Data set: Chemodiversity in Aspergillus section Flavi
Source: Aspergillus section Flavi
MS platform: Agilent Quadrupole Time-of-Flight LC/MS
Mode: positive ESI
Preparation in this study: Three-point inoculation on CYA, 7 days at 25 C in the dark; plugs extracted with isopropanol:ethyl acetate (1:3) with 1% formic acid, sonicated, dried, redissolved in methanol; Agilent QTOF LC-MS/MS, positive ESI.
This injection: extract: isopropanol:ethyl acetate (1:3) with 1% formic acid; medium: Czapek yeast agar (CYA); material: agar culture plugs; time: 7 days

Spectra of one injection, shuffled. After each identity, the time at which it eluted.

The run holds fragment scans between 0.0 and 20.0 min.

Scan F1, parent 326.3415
strong (>30%): 43.0538 [C3H7+]
medium (5-30%): 57.0698 [C4H9+] 102.0911 [C5H12NO+] 88.0750 [C4H10NO+] 88.1113 [C5H14N+] 55.0181 [C3H3O+] 71.0844 [C5H11+] 130.1233 55.0538 [C4H7+] 41.0379 [C3H5+] 74.0591 [C3H8NO+] 256.2643
weak (<5%): 69.0704 [C5H9+] 115.9637
Scan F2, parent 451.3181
strong (>30%): 150.0650 151.0751 [C9H11O2+] 205.0804 97.0251 [C3H6NaO2+]
medium (5-30%): 219.0979 [C11H16NaO3+] 198.0449 112.0026 369.9232 57.0199 163.0150 58.0758 199.2085
weak (<5%): 205.1172
Scan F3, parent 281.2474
strong (>30%): 83.0856 [C6H11+] 97.1013 [C7H13+] 263.2357 [C18H31O+] 245.2265 [C18H29+] 69.0705 [C5H9+] 99.0797 [C6H11O+] 111.1176 165.1263 [C11H17O+] 175.1483 123.1161 [C9H15+] 189.1654
medium (5-30%): 57.0687 [C4H9+] 179.1424 [C12H19O+] 123.0791
Scan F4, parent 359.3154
strong (>30%): 57.0697 [C4H9+] 43.0537 [C3H7+] 71.0851 [C5H11+]
medium (5-30%): 67.0538 [C5H7+] 41.0381 [C3H5+] 95.0853 [C7H11+] 55.0540 [C4H7+] 57.0329 [C3H5O+] 81.0699 [C6H9+] 69.0694 [C5H9+] 85.1008 [C6H13+] 79.0539 [C6H7+]
weak (<5%): 109.1017 [C8H13+] 83.0857
Scan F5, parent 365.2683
strong (>30%): 155.0327 [C7H7O4+] 139.0387 [C7H7O3+] 165.0547 [C9H9O3+] 57.0693 [C4H9+] 137.0589 [C8H9O2+]
medium (5-30%): 69.0695 [C5H9+] 55.0538 [C4H7+] 68.9967 [C3HO2+] 119.0483 [C8H7O+] 123.0442 [C7H7O2+] 67.0541 [C5H7+] 127.0386 [C6H7O3+] 69.0327 [C4H5O+] 158.0328
Scan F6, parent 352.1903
strong (>30%): 216.0659 [C12H10NO3+] 352.1902 [precursor]
medium (5-30%): 217.0679 43.0537 [C3H7+] 293.1156 [C19H17O3+] 335.1900 230.0798 [C13H12NO3+] 95.0846 [C7H11+] 309.0858 258.1147 266.1158 [C17H16NO2+] 278.1160 [C18H16NO2+] 145.1012 [C11H13+] 192.0435
Scan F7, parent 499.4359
strong (>30%): 445.4044 [C30H53O2+]
medium (5-30%): 463.4160 481.4251 [C30H57O4+] 427.3942 [C30H51O+] 499.4357 [precursor] 417.4082 [C29H53O+]
weak (<5%): 423.3831 [C27H51O3+] 409.3825 [C30H49+] 428.3960 399.3978 125.1320 97.1006 419.3899 437.3940
Scan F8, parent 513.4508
strong (>30%): 459.4191 [C31H55O2+] 477.4299 [C31H57O3+]
medium (5-30%): 441.4088 [C31H53O+] 513.4501 [precursor] 495.4421 59.0600 71.0857 [C5H11+] 437.3985 [C28H53O3+] 125.1329 [C9H17+]
weak (<5%): 383.3642 [C28H47+] 439.3749 [C27H51O4+] 403.3528 361.3459 133.1013
Scan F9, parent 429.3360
strong (>30%): 383.3303 [C27H43O+] 411.3260 [C28H43O2+] 393.3147 [C28H41O+] 69.0704 [C5H9+] 429.3334 [precursor] 125.1323 [C9H17+] 287.1985 [C19H27O2+] 283.2406 [C21H31+]
medium (5-30%): 257.1901 [C18H25O+] 83.0861 [C6H11+] 365.3201 [C27H41+] 163.1108 [C11H15O+] 301.2502 [C21H33O+] 193.1259
Scan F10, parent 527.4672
strong (>30%): 473.4351 [C32H57O2+] 491.4458 [C32H59O3+]
medium (5-30%): 455.4252 [C32H55O+] 509.4543 [C32H61O4+] 527.4679 [precursor] 291.2367 437.4138 [C32H53+] 445.4361 69.0674 59.0592 111.1173 [C8H15+] 291.3088
weak (<5%): 451.4146 [C29H55O3+] 95.0850 [C7H11+]

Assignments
F1 (326.3415): Ion C21H44NO+, likely [M+H]+ of C21H43NO; structure open. Estimated probability 0.98. Observed at 13.9 min.
F2 (451.3181): The ion is C28H44NaO3+. Another ion of the same compound would help confirm this. Observed at 13.4 min.
F3 (281.2474): The ion is C18H33O2+. Class: Fatty Acyls. Observed at 12.9 min.
F4 (359.3154): Ion C21H43O4+, likely [M+H]+ of C21H42O4; structure open. Observed at 13.5 min.
F5 (365.2683): The ion is C22H37O4+. Estimated probability 0.99. Observed at 13.7 min.
F6 (352.1903): The ion is C22H26NO3+. Estimated probability 0.96. Observed at 13.1 min.
F7 (499.4359): Ion formula probably C30H59O5+. Observed at 13.3 min.
F8 (513.4508): Ion C31H61O5+, likely [M+H]+ of C31H60O5; structure open. Observed at 13.7 min.
F9 (429.3360): The ion is C28H45O3+. Estimated probability 1.00. Observed at 13.4 min.
F10 (527.4672): The ion is C32H63O5+. Estimated probability 0.94. Observed at 14.0 min.
